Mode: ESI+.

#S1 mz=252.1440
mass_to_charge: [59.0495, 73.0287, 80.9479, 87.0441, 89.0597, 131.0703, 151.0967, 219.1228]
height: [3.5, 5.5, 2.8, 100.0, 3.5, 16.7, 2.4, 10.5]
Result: Tentative composition C10H22NO6+. Estimated probability 0.61. Observed at 2.7 min.
Peaks:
- 131.0703 = C6H11O3+
- 87.0441 = C4H7O2+
- 73.0287 = C3H5O2+

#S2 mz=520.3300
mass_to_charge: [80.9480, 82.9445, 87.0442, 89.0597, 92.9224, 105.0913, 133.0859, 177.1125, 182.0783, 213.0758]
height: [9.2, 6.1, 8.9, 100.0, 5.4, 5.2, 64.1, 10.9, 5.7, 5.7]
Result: Best structure, with high confidence: undecaethylene glycol, OCCOCCOCCOCCOCCOCCOCCOCCOCCOCCOCCO (C22H46O12, [M+NH4]+). Likely class: Organooxygen compounds. Estimated probability 0.94. Observed at 2.8 min.
Peaks:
- 213.0758 = C10H13O5+
- 177.1125 = C8H17O4+
- 105.0913 = C5H13O2+
- 89.0597 = C4H9O2+
- 87.0442 = C4H7O2+
Chance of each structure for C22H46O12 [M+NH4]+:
- undecaethylene glycol, OCCOCCOCCOCCOCCOCCOCCOCCOCCOCCOCCO 94%
- none of these 6%

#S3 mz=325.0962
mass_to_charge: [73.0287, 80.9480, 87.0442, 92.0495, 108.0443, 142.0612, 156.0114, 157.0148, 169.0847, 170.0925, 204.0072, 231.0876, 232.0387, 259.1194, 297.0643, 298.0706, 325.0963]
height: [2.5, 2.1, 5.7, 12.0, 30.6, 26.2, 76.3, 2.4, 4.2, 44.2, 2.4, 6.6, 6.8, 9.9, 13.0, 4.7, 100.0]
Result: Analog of sulfacytine (CCn1ccc(NS(=O)(=O)c2ccc(N)cc2)nc1=O); mass difference +30.0106, +CH2O. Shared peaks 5, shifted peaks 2. Formula C13H16N4O4S, [M+H]+. The scaffold is a hypothesis. Observed at 2.9 min.
Peaks:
- 325.0963 = precursor
- 170.0925 = C7H12N3O2+
- 156.0114 = C6H6NO2S+
- 142.0612 = C5H8N3O2+
- 108.0443 = C6H6NO+
- 92.0495 = C6H6N+

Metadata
Mass spectrometer: Q Exactive
Study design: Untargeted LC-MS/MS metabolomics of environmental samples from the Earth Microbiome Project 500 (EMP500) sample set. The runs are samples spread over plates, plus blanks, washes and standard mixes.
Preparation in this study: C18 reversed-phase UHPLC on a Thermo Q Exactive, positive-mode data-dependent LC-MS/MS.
Run details: run type: standard; method: C18 reversed-phase UHPLC, Q Exactive, positive mode; material: standard mix
Dataset: EMP 500 Metabolomics
